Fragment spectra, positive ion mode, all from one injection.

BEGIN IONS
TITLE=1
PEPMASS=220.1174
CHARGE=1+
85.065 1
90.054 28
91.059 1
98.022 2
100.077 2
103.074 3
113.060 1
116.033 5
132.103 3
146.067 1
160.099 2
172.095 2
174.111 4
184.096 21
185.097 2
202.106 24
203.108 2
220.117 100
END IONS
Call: Tentative: pantothenic acid (C9H17NO5, [M+H]+), CC(C)(CO)C(O)C(=O)NCCC(=O)O, or a close isomer. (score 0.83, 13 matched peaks). Observed at 34 s.
Peaks:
  85.065: C5H9O+
  90.054: C3H8NO2+
  103.074: C5H11O2+
  113.060: C6H9O2+
  116.033: C4H6NO3+
  174.111: C8H16NO3+ (loss of CH2O2)
  184.096: C9H14NO3+ (loss of 2 H2O)
  202.106: C9H16NO4+ (loss of H2O)
  220.117: C9H18NO5+ precursor

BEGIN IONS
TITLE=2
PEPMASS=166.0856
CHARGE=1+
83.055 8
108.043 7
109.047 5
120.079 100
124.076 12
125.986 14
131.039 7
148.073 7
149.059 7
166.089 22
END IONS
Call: Likely formula C9H11NO2 ([M+H]+, ion C9H12NO2+). Estimated probability 0.98. Observed at 34 s.
Peaks:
  120.079: C8H10N+ (loss of CH2O2)
  124.076: C7H10NO+ (loss of C2H2O)
  149.059: C9H9O2+ (loss of NH3)
Structure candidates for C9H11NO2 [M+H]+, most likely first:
  0.19 Phenylalanine, NC(Cc1ccccc1)C(=O)O
  0.81 not listed

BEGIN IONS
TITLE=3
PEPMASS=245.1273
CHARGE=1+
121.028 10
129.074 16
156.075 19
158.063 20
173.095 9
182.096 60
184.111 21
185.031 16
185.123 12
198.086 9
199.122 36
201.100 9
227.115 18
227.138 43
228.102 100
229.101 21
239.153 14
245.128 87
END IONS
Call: Ion formula C14H17N2O2+; adduct and structure open. Estimated probability 0.90. Observed at 53 s.
Peaks:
  121.028: C7H5O2+
  173.095: C12H13O+ (loss of C2H4N2O)
  182.096: C13H12N+ (loss of CH5NO2)
  184.111: C13H14N+ (loss of CH3NO2)
  199.122: C13H15N2+ (loss of CH2O2)
  228.102: C14H14NO2+ (loss of NH3)
  245.128: C14H17N2O2+ precursor

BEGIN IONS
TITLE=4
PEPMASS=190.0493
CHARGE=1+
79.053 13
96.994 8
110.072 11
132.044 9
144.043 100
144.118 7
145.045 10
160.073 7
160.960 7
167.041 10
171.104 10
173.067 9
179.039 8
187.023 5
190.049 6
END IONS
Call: Likely formula C10H7NO3 ([M+H]+, ion C10H8NO3+). Estimated probability 0.93. Observed at 135 s.
Peaks:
  132.044: C8H6NO+ (loss of C2H2O2)
  144.043: C9H6NO+ (loss of CH2O2)
  190.049: C10H8NO3+ precursor

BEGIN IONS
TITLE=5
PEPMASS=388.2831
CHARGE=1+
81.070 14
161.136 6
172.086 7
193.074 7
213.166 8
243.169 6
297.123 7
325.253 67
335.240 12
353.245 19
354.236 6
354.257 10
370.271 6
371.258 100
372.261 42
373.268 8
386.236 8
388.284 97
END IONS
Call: Ion formula C24H38NO3+; adduct and structure open. Estimated probability 0.92. Observed at 212 s.
Peaks:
  81.070: C6H9+
  325.253: C23H33O+ (loss of CH5NO2)
  353.245: C24H33O2+ (loss of H2O + NH3)
  370.271: C24H36NO2+ (loss of H2O)
  371.258: C24H35O3+ (loss of NH3)
  388.284: C24H38NO3+ precursor

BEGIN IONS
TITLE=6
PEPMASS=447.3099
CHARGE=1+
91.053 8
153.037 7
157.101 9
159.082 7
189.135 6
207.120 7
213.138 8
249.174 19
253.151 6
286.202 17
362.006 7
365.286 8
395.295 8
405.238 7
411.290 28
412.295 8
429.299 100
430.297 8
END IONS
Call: Ion formula C27H43O5+; adduct and structure open. Estimated probability 0.92. Observed at 227 s.
Peaks:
  91.053: C7H7+
  157.101: C12H13+
  429.299: C27H41O4+ (loss of H2O)
Structure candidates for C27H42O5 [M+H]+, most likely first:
  0.19 CC1CCC2(OC1)OC1CC3C4CCC5CC(O)CCC5(C)C4C(=O)C(O)C3(C)C1C2C
  0.17 CC(CCC(=O)O)C1CCC2(C)C3C(=O)CC4C(C)(C)C(O)CCC4(C)C3C(=O)CC12C
  0.11 Leontogenin, CC1CCC2(OC1)OC1CC3C4C(CCC3(C)C1C2C)C1(C)CCC(O)CC1(O)C4C=O
  0.04 CC1CCC2(OC1)OC1CC3C4CCC5CC(=O)C(O)CC5(C)C4CC(O)C3(C)C1C2C
  0.49 not listed

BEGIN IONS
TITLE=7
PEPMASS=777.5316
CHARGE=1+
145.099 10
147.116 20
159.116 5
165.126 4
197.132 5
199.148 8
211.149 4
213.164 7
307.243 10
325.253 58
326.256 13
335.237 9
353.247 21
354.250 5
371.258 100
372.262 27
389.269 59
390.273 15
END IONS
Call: Ion formula C48H73O8+; adduct and structure open. Estimated probability 1.00. Observed at 238 s.
Peaks:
  145.099: C11H13+
  147.116: C11H15+
  159.116: C12H15+
  165.126: C11H17O+
  197.132: C15H17+
  199.148: C15H19+
  213.164: C16H21+
  325.253: C23H33O+
  335.237: C24H31O+
  353.247: C24H33O2+
  371.258: C24H35O3+
  389.269: C24H37O4+

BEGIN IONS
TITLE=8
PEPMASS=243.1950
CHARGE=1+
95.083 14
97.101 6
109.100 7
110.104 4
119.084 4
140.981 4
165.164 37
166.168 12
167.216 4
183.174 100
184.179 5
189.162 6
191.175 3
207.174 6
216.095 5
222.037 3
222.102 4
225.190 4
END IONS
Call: Ion formula C14H27O3+; adduct and structure open. Estimated probability 1.00. Observed at 286 s.
Peaks:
  97.101: C7H13+
  109.100: C8H13+
  165.164: C12H21+ (loss of C2H6O3)
  183.174: C12H23O+ (loss of C2H4O2)
  189.162: C14H21+ (loss of 3 H2O)
  207.174: C14H23O+ (loss of 2 H2O)

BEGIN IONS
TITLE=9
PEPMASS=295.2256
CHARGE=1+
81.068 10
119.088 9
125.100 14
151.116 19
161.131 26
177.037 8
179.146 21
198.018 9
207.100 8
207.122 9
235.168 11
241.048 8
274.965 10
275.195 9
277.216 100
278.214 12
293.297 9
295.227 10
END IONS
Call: Ion formula C18H31O3+; adduct and structure open. Estimated probability 0.99. Observed at 303 s.
Peaks:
  161.131: C12H17+
  235.168: C15H23O2+ (loss of C3H8O)
  277.216: C18H29O2+ (loss of H2O)
  295.227: C18H31O3+ precursor

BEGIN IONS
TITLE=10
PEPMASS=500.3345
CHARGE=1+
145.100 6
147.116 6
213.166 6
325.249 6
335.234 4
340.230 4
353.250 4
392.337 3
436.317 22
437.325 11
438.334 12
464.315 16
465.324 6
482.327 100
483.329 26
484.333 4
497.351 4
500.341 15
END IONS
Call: Ion formula C30H46NO5+; adduct and structure open. Estimated probability 0.98. Observed at 332 s.
Peaks:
  145.100: C11H13+
  147.116: C11H15+
  325.249: C23H33O+
  436.317: C29H42NO2+ (loss of CH2O2 + H2O)
  438.334: C29H44NO2+ (loss of CH2O3)
  464.315: C30H42NO3+ (loss of 2 H2O)
  482.327: C30H44NO4+ (loss of H2O)

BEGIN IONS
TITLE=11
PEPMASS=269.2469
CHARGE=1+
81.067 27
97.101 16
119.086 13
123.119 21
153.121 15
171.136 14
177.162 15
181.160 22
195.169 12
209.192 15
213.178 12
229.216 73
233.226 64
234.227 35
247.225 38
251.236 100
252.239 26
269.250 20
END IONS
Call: Ion formula C17H33O2+; adduct and structure open. Estimated probability 0.99. Observed at 359 s.
Peaks:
  97.101: C7H13+
  119.086: C9H11+
  171.136: C10H19O2+ (loss of C7H14)
  229.216: C14H29O2+ (loss of C3H4)
  233.226: C17H29+ (loss of 2 H2O)
  251.236: C17H31O+ (loss of H2O)

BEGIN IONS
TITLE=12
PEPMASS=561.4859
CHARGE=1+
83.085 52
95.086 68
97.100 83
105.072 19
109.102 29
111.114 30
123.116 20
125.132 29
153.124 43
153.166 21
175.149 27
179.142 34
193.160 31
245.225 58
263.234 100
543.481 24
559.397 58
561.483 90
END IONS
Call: Ion formula C36H65O4+; adduct and structure open. Estimated probability 1.00. Observed at 390 s.
Peaks:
  83.085: C6H11+
  95.086: C7H11+
  97.100: C7H13+
  109.102: C8H13+
  123.116: C9H15+
  125.132: C9H17+
  179.142: C12H19O+
  245.225: C18H29+
  263.234: C18H31O+
  561.483: C36H65O4+ precursor

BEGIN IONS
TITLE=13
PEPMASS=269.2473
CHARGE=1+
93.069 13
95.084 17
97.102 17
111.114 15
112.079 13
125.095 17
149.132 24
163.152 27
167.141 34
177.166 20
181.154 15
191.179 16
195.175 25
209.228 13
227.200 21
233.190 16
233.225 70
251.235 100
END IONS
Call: Ion formula C17H33O2+; adduct and structure open. Estimated probability 0.97. Observed at 404 s.
Peaks:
  93.069: C7H9+
  95.084: C7H11+
  125.095: C8H13O+
  167.141: C11H19O+
  191.179: C14H23+ (loss of C3H10O2)
  195.175: C13H23O+ (loss of C4H10O)
  227.200: C14H27O2+ (loss of C3H6)
  233.225: C17H29+ (loss of 2 H2O)
  251.235: C17H31O+ (loss of H2O)

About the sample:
Organism: Homo sapiens
Mass spectrometer: maXis
Method: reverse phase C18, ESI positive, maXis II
Clinical group: healthy
Extract: methanol-water (1:1)
Material: feces
Project: twin study
